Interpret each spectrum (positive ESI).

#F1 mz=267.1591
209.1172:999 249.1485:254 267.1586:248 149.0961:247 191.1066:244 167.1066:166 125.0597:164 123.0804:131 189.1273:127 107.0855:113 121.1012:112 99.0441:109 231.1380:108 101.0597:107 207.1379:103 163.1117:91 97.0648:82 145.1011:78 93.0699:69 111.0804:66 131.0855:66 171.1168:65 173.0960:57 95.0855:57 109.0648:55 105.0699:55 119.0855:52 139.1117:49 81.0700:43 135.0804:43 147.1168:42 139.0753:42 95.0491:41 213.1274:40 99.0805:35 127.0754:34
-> The ion is C15H23O4+. (p = 1.00). Observed at 3.0 min.
Fragment ions: 267.1586 C15H23O4+ (precursor); 249.1485 C15H21O3+ loss of H2O; 231.1380 C15H19O2+ loss of 2 H2O; 209.1172 C12H17O3+ loss of C3H6O; 207.1379 C13H19O2+ loss of C2H4O2; 191.1066 C12H15O2+ loss of C3H8O2; 189.1273 C13H17O+ loss of C2H6O3; 173.0960 C12H13O+ loss of C3H10O3; 171.1168 C13H15+ loss of C2H8O4; 167.1066 C10H15O2+; 163.1117 C11H15O+; 149.0961 C10H13O+; 147.1168 C11H15+; 145.1011 C11H13+; 139.1117 C9H15O+; 139.0753 C8H11O2+; 131.0855 C10H11+; 125.0597 C7H9O2+; 123.0804 C8H11O+; 121.1012 C9H13+; 119.0855 C9H11+; 111.0804 C7H11O+; 109.0648 C7H9O+; 107.0855 C8H11+; 105.0699 C8H9+; 101.0597 C5H9O2+; 99.0441 C5H7O2+; 97.0648 C6H9O+; 95.0855 C7H11+; 95.0491 C6H7O+; 93.0699 C7H9+; 81.0700 C6H9+

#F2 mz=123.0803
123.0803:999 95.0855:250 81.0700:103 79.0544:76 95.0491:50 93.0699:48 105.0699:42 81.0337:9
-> The ion is C8H11O+. (p = 1.00). Observed at 3.0 min.
Fragment ions: 123.0803 C8H11O+ (precursor); 105.0699 C8H9+ loss of H2O; 95.0855 C7H11+ loss of CO; 95.0491 C6H7O+ loss of C2H4; 93.0699 C7H9+ loss of CH2O; 81.0700 C6H9+ loss of C2H2O; 79.0544 C6H7+ loss of C2H4O

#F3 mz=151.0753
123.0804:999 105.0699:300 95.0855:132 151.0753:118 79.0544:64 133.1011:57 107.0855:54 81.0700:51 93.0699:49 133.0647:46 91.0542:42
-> The ion is C9H11O2+. (p = 1.00). Observed at 3.1 min.
Fragment ions: 151.0753 C9H11O2+ (precursor); 133.0647 C9H9O+ loss of H2O; 123.0804 C8H11O+ loss of CO; 107.0855 C8H11+ loss of CO2; 105.0699 C8H9+ loss of CH2O2; 95.0855 C7H11+ loss of C2O2; 93.0699 C7H9+ loss of C2H2O2; 91.0542 C7H7+ loss of C2H4O2; 81.0700 C6H9+ loss of C3H2O2; 79.0544 C6H7+ loss of C3H4O2

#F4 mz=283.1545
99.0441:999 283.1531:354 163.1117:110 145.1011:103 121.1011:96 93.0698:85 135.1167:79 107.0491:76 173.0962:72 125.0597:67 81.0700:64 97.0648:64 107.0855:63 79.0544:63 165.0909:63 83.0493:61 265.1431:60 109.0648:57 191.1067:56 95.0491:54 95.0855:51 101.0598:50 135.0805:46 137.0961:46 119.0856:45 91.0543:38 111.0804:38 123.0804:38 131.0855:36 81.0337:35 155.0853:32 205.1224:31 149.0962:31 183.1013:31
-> The ion is C15H23O5+. (p = 0.99). Observed at 3.1 min.
Fragment ions: 283.1531 C15H23O5+ (precursor); 265.1431 C15H21O4+ loss of H2O; 191.1067 C12H15O2+ loss of C3H8O3; 173.0962 C12H13O+; 165.0909 C10H13O2+; 163.1117 C11H15O+; 145.1011 C11H13+; 137.0961 C9H13O+; 135.1167 C10H15+; 125.0597 C7H9O2+; 121.1011 C9H13+; 119.0856 C9H11+; 109.0648 C7H9O+; 107.0855 C8H11+; 107.0491 C7H7O+; 101.0598 C5H9O2+; 99.0441 C5H7O2+; 97.0648 C6H9O+; 95.0855 C7H11+; 95.0491 C6H7O+; 93.0698 C7H9+; 83.0493 C5H7O+; 81.0700 C6H9+; 79.0544 C6H7+

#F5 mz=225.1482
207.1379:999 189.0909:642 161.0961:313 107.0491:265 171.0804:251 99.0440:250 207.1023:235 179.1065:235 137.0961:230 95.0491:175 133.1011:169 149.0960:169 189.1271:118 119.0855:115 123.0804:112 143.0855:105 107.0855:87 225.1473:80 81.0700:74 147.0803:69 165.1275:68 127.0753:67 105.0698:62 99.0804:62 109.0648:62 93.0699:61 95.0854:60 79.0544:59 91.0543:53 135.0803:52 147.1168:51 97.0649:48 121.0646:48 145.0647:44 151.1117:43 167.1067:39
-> Ion C13H21O3+, likely [M+H]+ of C13H20O3; structure open. (p = 0.92). Observed at 3.1 min.
Fragment ions: 225.1473 C13H21O3+ (precursor); 207.1379 C13H19O2+ loss of H2O; 189.1271 C13H17O+ loss of 2 H2O; 179.1065 C11H15O2+ loss of C2H6O; 165.1275 C11H17O+ loss of C2H4O2; 161.0961 C11H13O+ loss of C2H8O2; 151.1117 C10H15O+ loss of C3H6O2; 149.0960 C10H13O+ loss of C3H8O2; 147.1168 C11H15+ loss of C2H6O3; 147.0803 C10H11O+ loss of C3H10O2; 145.0647 C10H9O+ loss of C3H12O2; 143.0855 C11H11+ loss of C2H10O3; 137.0961 C9H13O+ loss of C4H8O2; 133.1011 C10H13+ loss of C3H8O3; 127.0753 C7H11O2+ loss of C6H10O; 123.0804 C8H11O+; 121.0646 C8H9O+; 119.0855 C9H11+; 109.0648 C7H9O+; 107.0855 C8H11+; 107.0491 C7H7O+; 105.0698 C8H9+; 99.0804 C6H11O+; 99.0440 C5H7O2+; 97.0649 C6H9O+; 95.0854 C7H11+; 95.0491 C6H7O+; 93.0699 C7H9+; 91.0543 C7H7+; 81.0700 C6H9+; 79.0544 C6H7+

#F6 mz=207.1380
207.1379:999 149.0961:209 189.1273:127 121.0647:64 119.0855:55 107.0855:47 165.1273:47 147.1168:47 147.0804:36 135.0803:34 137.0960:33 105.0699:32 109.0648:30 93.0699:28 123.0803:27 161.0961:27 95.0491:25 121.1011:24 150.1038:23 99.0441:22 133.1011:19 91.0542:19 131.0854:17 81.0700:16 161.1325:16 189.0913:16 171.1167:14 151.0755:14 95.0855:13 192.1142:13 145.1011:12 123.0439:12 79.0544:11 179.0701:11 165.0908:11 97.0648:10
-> The ion is C13H19O2+. (p = 1.00). Observed at 3.1 min.
Fragment ions: 207.1379 C13H19O2+ (precursor); 189.1273 C13H17O+ loss of H2O; 171.1167 C13H15+ loss of 2 H2O; 165.1273 C11H17O+ loss of C2H2O; 165.0908 C10H13O2+ loss of C3H6; 161.1325 C12H17+ loss of CH2O2; 161.0961 C11H13O+ loss of C2H6O; 151.0755 C9H11O2+ loss of C4H8; 150.1038 C10H14O+•; 149.0961 C10H13O+ loss of C3H6O; 147.1168 C11H15+ loss of C2H4O2; 147.0804 C10H11O+ loss of C3H8O; 145.1011 C11H13+ loss of C2H6O2; 137.0960 C9H13O+ loss of C4H6O; 133.1011 C10H13+ loss of C3H6O2; 131.0854 C10H11+ loss of C3H8O2; 123.0803 C8H11O+ loss of C5H8O; 123.0439 C7H7O2+ loss of C6H12; 121.1011 C9H13+ loss of C4H6O2; 121.0647 C8H9O+ loss of C5H10O; 119.0855 C9H11+ loss of C4H8O2; 109.0648 C7H9O+ loss of C6H10O; 107.0855 C8H11+; 105.0699 C8H9+; 99.0441 C5H7O2+; 97.0648 C6H9O+; 95.0855 C7H11+; 95.0491 C6H7O+; 93.0699 C7H9+; 91.0542 C7H7+; 81.0700 C6H9+; 79.0544 C6H7+

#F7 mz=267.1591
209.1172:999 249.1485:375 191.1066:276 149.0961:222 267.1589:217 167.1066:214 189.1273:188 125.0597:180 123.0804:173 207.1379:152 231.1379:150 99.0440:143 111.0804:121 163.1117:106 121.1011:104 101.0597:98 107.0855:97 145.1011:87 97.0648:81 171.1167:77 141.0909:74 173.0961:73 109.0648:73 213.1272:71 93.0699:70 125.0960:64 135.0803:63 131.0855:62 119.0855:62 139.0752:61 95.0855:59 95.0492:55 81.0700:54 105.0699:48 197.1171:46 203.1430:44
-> The ion is C15H23O4+. (p = 1.00). Observed at 3.1 min.
Fragment ions: 267.1589 C15H23O4+ (precursor); 249.1485 C15H21O3+ loss of H2O; 231.1379 C15H19O2+ loss of 2 H2O; 213.1272 C15H17O+ loss of 3 H2O; 209.1172 C12H17O3+ loss of C3H6O; 207.1379 C13H19O2+ loss of C2H4O2; 203.1430 C14H19O+ loss of CH2O2 + H2O; 197.1171 C11H17O3+ loss of C4H6O; 191.1066 C12H15O2+ loss of C3H8O2; 189.1273 C13H17O+ loss of C2H6O3; 173.0961 C12H13O+ loss of C3H10O3; 171.1167 C13H15+ loss of C2H8O4; 167.1066 C10H15O2+; 163.1117 C11H15O+; 149.0961 C10H13O+; 145.1011 C11H13+; 141.0909 C8H13O2+; 139.0752 C8H11O2+; 131.0855 C10H11+; 125.0597 C7H9O2+; 123.0804 C8H11O+; 121.1011 C9H13+; 119.0855 C9H11+; 111.0804 C7H11O+; 109.0648 C7H9O+; 107.0855 C8H11+; 105.0699 C8H9+; 101.0597 C5H9O2+; 99.0440 C5H7O2+; 97.0648 C6H9O+; 95.0855 C7H11+; 95.0492 C6H7O+; 93.0699 C7H9+; 81.0700 C6H9+

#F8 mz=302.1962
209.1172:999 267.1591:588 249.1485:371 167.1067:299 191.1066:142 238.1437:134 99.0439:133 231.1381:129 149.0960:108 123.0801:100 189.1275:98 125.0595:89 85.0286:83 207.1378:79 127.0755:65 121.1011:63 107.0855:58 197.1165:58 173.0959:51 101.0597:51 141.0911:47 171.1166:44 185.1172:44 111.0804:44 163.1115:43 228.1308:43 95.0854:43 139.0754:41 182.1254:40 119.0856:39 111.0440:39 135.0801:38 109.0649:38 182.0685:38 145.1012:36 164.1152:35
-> The ion is C15H28NO5+. (p = 1.00). Observed at 3.1 min.
Fragment ions: 267.1591 C15H23O4+ loss of H2O + NH3; 249.1485 C15H21O3+ loss of 2 H2O + NH3; 238.1437 C13H20NO3+ loss of C2H8O2; 231.1381 C15H19O2+ loss of H9NO3; 209.1172 C12H17O3+ loss of C3H11NO2; 207.1378 C13H19O2+ loss of C2H9NO3; 197.1165 C11H17O3+; 191.1066 C12H15O2+; 189.1275 C13H17O+; 185.1172 C10H17O3+; 173.0959 C12H13O+; 171.1166 C13H15+; 167.1067 C10H15O2+; 163.1115 C11H15O+; 149.0960 C10H13O+; 141.0911 C8H13O2+; 139.0754 C8H11O2+; 127.0755 C7H11O2+; 125.0595 C7H9O2+; 123.0801 C8H11O+; 121.1011 C9H13+; 111.0804 C7H11O+; 107.0855 C8H11+; 101.0597 C5H9O2+; 99.0439 C5H7O2+; 95.0854 C7H11+; 85.0286 C4H5O2+

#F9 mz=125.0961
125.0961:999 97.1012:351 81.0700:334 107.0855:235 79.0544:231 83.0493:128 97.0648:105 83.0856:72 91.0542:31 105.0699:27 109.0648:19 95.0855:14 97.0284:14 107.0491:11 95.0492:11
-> The ion is C8H13O+. (p = 1.00). Observed at 3.1 min.
Fragment ions: 109.0648 C7H9O+ loss of CH4; 107.0855 C8H11+ loss of H2O; 97.1012 C7H13+ loss of CO; 97.0648 C6H9O+ loss of C2H4; 95.0855 C7H11+ loss of CH2O; 91.0542 C7H7+ loss of CH6O; 83.0856 C6H11+ loss of C2H2O; 83.0493 C5H7O+ loss of C3H6; 81.0700 C6H9+ loss of C2H4O; 79.0544 C6H7+ loss of C2H6O

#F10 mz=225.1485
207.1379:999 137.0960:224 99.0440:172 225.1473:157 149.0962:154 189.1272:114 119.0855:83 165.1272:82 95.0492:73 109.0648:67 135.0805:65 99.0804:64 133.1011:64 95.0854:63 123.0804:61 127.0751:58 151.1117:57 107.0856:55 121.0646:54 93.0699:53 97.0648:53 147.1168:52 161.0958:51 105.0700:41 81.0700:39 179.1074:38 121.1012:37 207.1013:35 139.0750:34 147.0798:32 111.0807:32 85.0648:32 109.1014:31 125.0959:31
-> Ion C13H21O3+, likely [M+H]+ of C13H20O3; structure open. (p = 0.92). Observed at 3.2 min.
Fragment ions: 225.1473 C13H21O3+ (precursor); 207.1379 C13H19O2+ loss of H2O; 189.1272 C13H17O+ loss of 2 H2O; 165.1272 C11H17O+ loss of C2H4O2; 161.0958 C11H13O+ loss of C2H8O2; 151.1117 C10H15O+ loss of C3H6O2; 149.0962 C10H13O+ loss of C3H8O2; 147.1168 C11H15+ loss of C2H6O3; 137.0960 C9H13O+ loss of C4H8O2; 133.1011 C10H13+ loss of C3H8O3; 127.0751 C7H11O2+ loss of C6H10O; 123.0804 C8H11O+; 121.0646 C8H9O+; 119.0855 C9H11+; 109.0648 C7H9O+; 107.0856 C8H11+; 105.0700 C8H9+; 99.0804 C6H11O+; 99.0440 C5H7O2+; 97.0648 C6H9O+; 95.0854 C7H11+; 95.0492 C6H7O+; 93.0699 C7H9+

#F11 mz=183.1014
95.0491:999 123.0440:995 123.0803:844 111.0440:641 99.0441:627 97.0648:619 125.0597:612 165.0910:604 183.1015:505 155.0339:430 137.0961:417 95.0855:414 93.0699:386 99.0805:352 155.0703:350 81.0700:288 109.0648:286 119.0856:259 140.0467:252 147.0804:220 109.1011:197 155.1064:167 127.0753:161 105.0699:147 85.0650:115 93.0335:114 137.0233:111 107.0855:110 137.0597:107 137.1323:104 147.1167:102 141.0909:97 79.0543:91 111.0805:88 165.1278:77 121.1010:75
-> The ion is C10H15O3+. (p = 1.00). Observed at 3.2 min.
Fragment ions: 183.1015 C10H15O3+ (precursor); 165.0910 C10H13O2+ loss of H2O; 155.1064 C9H15O2+ loss of CO; 155.0703 C8H11O3+ loss of C2H4; 147.0804 C10H11O+ loss of 2 H2O; 141.0909 C8H13O2+ loss of C2H2O; 140.0467 C7H8O3+•; 137.0961 C9H13O+ loss of CH2O2; 137.0597 C8H9O2+ loss of C2H6O; 127.0753 C7H11O2+ loss of C3H4O; 125.0597 C7H9O2+ loss of C3H6O; 123.0803 C8H11O+ loss of C2H4O2; 123.0440 C7H7O2+ loss of C3H8O; 121.1010 C9H13+ loss of CH2O3; 119.0856 C9H11+ loss of CH2O2 + H2O; 111.0805 C7H11O+ loss of C3H4O2; 111.0440 C6H7O2+ loss of C4H8O; 109.1011 C8H13+ loss of C2H2O3; 109.0648 C7H9O+ loss of C3H6O2; 107.0855 C8H11+ loss of C2H4O3; 105.0699 C8H9+ loss of C2H6O3; 99.0805 C6H11O+ loss of C4H4O2; 99.0441 C5H7O2+ loss of C5H8O; 97.0648 C6H9O+ loss of C4H6O2; 95.0855 C7H11+ loss of C3H4O3; 95.0491 C6H7O+ loss of C4H8O2; 93.0699 C7H9+ loss of C3H6O3; 93.0335 C6H5O+ loss of C4H10O2; 85.0650 C5H9O+ loss of C5H6O2; 81.0700 C6H9+; 79.0543 C6H7+

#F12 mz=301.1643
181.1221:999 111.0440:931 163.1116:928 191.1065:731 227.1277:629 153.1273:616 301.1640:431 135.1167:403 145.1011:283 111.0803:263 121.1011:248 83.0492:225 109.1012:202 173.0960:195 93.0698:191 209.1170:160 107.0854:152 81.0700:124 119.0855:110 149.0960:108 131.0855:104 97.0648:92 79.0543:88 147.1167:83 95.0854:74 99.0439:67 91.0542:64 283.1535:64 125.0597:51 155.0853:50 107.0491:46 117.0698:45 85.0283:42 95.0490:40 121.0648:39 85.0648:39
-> Ion formula probably C15H25O6+. (p = 0.88). Observed at 3.2 min.
Fragment ions: 301.1640 C15H25O6+ (precursor); 283.1535 C15H23O5+ loss of H2O; 227.1277 C12H19O4+ loss of C3H6O2; 209.1170 C12H17O3+ loss of C3H8O3; 191.1065 C12H15O2+; 181.1221 C11H17O2+; 173.0960 C12H13O+; 163.1116 C11H15O+; 155.0853 C12H11+; 153.1273 C10H17O+; 149.0960 C10H13O+; 147.1167 C11H15+; 145.1011 C11H13+; 135.1167 C10H15+; 131.0855 C10H11+; 125.0597 C7H9O2+; 121.1011 C9H13+; 119.0855 C9H11+; 117.0698 C9H9+; 111.0803 C7H11O+; 111.0440 C6H7O2+; 109.1012 C8H13+; 107.0854 C8H11+; 107.0491 C7H7O+; 99.0439 C5H7O2+; 97.0648 C6H9O+; 95.0854 C7H11+; 93.0698 C7H9+; 91.0542 C7H7+; 85.0283 C4H5O2+; 83.0492 C5H7O+; 81.0700 C6H9+; 79.0543 C6H7+

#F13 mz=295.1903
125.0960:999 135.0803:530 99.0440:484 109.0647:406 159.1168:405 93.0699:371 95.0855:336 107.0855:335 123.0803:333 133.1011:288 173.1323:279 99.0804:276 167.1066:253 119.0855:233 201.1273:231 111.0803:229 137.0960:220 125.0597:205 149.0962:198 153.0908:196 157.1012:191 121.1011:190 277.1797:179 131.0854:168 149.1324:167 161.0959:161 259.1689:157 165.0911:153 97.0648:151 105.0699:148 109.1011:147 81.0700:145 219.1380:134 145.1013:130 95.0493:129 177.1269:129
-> Ion C17H27O4+, likely [M+H]+ of C17H26O4; structure open. (p = 0.81). Observed at 3.2 min.
Fragment ions: 277.1797 C17H25O3+ loss of H2O; 259.1689 C17H23O2+ loss of 2 H2O; 219.1380 C14H19O2+ loss of C3H8O2; 201.1273 C14H17O+ loss of C3H10O3; 177.1269 C12H17O+; 173.1323 C13H17+; 167.1066 C10H15O2+; 165.0911 C10H13O2+; 161.0959 C11H13O+; 159.1168 C12H15+; 157.1012 C12H13+; 153.0908 C9H13O2+; 149.1324 C11H17+; 149.0962 C10H13O+; 145.1013 C11H13+; 137.0960 C9H13O+; 133.1011 C10H13+; 131.0854 C10H11+; 125.0597 C7H9O2+; 123.0803 C8H11O+; 121.1011 C9H13+; 119.0855 C9H11+; 111.0803 C7H11O+; 109.1011 C8H13+; 109.0647 C7H9O+; 107.0855 C8H11+; 105.0699 C8H9+; 99.0804 C6H11O+; 99.0440 C5H7O2+; 97.0648 C6H9O+; 95.0855 C7H11+; 95.0493 C6H7O+; 93.0699 C7H9+; 81.0700 C6H9+

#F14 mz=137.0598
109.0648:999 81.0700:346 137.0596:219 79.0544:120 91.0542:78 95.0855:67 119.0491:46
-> The ion is C8H9O2+. (p = 1.00). Observed at 3.3 min.
Fragment ions: 137.0596 C8H9O2+ (precursor); 119.0491 C8H7O+ loss of H2O; 109.0648 C7H9O+ loss of CO; 91.0542 C7H7+ loss of CH2O2; 81.0700 C6H9+ loss of C2O2; 79.0544 C6H7+ loss of C2H2O2

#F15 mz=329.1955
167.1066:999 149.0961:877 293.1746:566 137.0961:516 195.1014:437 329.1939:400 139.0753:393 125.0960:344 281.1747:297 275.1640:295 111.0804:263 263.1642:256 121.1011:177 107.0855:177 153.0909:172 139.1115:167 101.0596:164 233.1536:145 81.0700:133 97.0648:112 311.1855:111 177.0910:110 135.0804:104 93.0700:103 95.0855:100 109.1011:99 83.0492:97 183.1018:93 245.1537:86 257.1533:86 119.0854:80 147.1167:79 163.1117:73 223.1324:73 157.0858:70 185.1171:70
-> The ion is C17H29O6+. (p = 0.95). Observed at 3.3 min.
Fragment ions: 329.1939 C17H29O6+ (precursor); 311.1855 C17H27O5+ loss of H2O; 293.1746 C17H25O4+ loss of 2 H2O; 281.1747 C16H25O4+ loss of CH4O2; 275.1640 C17H23O3+ loss of 3 H2O; 263.1642 C16H23O3+ loss of CH6O3; 257.1533 C17H21O2+ loss of H8O4; 245.1537 C16H21O2+ loss of CH8O4; 233.1536 C15H21O2+ loss of C2H8O4; 223.1324 C13H19O3+; 195.1014 C11H15O3+; 185.1171 C10H17O3+; 183.1018 C10H15O3+; 177.0910 C11H13O2+; 167.1066 C10H15O2+; 163.1117 C11H15O+; 157.0858 C8H13O3+; 153.0909 C9H13O2+; 149.0961 C10H13O+; 147.1167 C11H15+; 139.1115 C9H15O+; 139.0753 C8H11O2+; 137.0961 C9H13O+; 121.1011 C9H13+; 119.0854 C9H11+; 111.0804 C7H11O+; 109.1011 C8H13+; 107.0855 C8H11+; 101.0596 C5H9O2+; 97.0648 C6H9O+; 95.0855 C7H11+; 93.0700 C7H9+; 83.0492 C5H7O+; 81.0700 C6H9+

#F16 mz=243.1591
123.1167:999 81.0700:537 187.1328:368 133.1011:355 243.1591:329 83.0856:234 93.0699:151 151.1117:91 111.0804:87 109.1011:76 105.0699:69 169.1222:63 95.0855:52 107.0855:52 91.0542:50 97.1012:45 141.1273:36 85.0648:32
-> Ion C13H23O4+, likely [M+H]+ of C13H22O4; structure open. (p = 0.96). Observed at 3.4 min.
Fragment ions: 243.1591 C13H23O4+ (precursor); 187.1328 C10H19O3+ loss of C3H4O; 169.1222 C10H17O2+ loss of C3H6O2; 151.1117 C10H15O+ loss of C3H8O3; 133.1011 C10H13+; 123.1167 C9H15+; 111.0804 C7H11O+; 109.1011 C8H13+; 107.0855 C8H11+; 105.0699 C8H9+; 97.1012 C7H13+; 95.0855 C7H11+; 93.0699 C7H9+; 91.0542 C7H7+; 83.0856 C6H11+; 81.0700 C6H9+

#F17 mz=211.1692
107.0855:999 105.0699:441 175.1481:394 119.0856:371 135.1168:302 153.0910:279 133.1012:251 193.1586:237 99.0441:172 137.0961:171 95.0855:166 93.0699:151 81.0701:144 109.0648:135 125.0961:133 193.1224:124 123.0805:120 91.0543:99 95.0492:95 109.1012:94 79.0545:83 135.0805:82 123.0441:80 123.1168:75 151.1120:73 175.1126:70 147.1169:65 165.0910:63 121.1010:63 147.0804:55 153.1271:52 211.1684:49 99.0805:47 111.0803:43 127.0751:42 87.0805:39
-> Ion C13H23O2+, likely [M+H]+ of C13H22O2; structure open. (p = 0.90). Observed at 3.4 min.
Fragment ions: 211.1684 C13H23O2+ (precursor); 193.1586 C13H21O+ loss of H2O; 175.1481 C13H19+ loss of 2 H2O; 153.1271 C10H17O+ loss of C3H6O; 153.0910 C9H13O2+ loss of C4H10; 151.1120 C10H15O+ loss of C3H8O; 147.1169 C11H15+ loss of C2H8O2; 137.0961 C9H13O+ loss of C4H10O; 135.1168 C10H15+ loss of C3H8O2; 133.1012 C10H13+ loss of C3H10O2; 127.0751 C7H11O2+ loss of C6H12; 123.1168 C9H15+ loss of C4H8O2; 123.0805 C8H11O+ loss of C5H12O; 121.1010 C9H13+ loss of C4H10O2; 111.0803 C7H11O+; 109.1012 C8H13+; 109.0648 C7H9O+; 107.0855 C8H11+; 105.0699 C8H9+; 99.0805 C6H11O+; 99.0441 C5H7O2+; 95.0855 C7H11+; 95.0492 C6H7O+; 93.0699 C7H9+; 91.0543 C7H7+; 81.0701 C6H9+; 79.0545 C6H7+
Candidates for C13H22O2 [M+H]+, with the chance of each: CC(=O)CCC=C(C)CCC(=O)C(C)C (in silico) 9%; C=C1CCC(O)C(C)(C)C1CCC(C)=O 7%; 4-(4-hydroxy-2,6,6-trimethylcyclohexen-1-yl)butan-2-one, CC(=O)CCC1=C(C)CC(O)CC1(C)C 4%; not listed 80%

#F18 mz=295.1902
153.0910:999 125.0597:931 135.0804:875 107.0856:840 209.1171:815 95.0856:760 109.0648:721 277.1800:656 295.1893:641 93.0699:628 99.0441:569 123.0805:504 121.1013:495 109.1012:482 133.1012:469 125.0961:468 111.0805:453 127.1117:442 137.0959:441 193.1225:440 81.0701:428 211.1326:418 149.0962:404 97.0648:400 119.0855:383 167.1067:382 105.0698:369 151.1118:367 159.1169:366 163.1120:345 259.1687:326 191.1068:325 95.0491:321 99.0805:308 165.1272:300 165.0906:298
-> Ion formula probably C17H27O4+. (p = 0.81). Observed at 3.4 min.
Fragment ions: 295.1893 C17H27O4+ (precursor); 277.1800 C17H25O3+ loss of H2O; 259.1687 C17H23O2+ loss of 2 H2O; 211.1326 C12H19O3+ loss of C5H8O; 209.1171 C12H17O3+ loss of C5H10O; 193.1225 C12H17O2+; 191.1068 C12H15O2+; 167.1067 C10H15O2+; 165.1272 C11H17O+; 165.0906 C10H13O2+; 163.1120 C11H15O+; 159.1169 C12H15+; 153.0910 C9H13O2+; 151.1118 C10H15O+; 149.0962 C10H13O+; 137.0959 C9H13O+; 133.1012 C10H13+; 127.1117 C8H15O+; 125.0597 C7H9O2+; 123.0805 C8H11O+; 121.1013 C9H13+; 119.0855 C9H11+; 111.0805 C7H11O+; 109.1012 C8H13+; 109.0648 C7H9O+; 107.0856 C8H11+; 105.0698 C8H9+; 99.0805 C6H11O+; 99.0441 C5H7O2+; 97.0648 C6H9O+; 95.0856 C7H11+; 95.0491 C6H7O+; 93.0699 C7H9+; 81.0701 C6H9+

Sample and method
Study organism: Homo sapiens
Instrument: Q Exactive
Preparation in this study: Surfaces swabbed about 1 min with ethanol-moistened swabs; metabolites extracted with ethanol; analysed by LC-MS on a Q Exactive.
Extract: ethanol
Setting: house
Material: surface swab
Title: Homechem LCMS data
MassIVE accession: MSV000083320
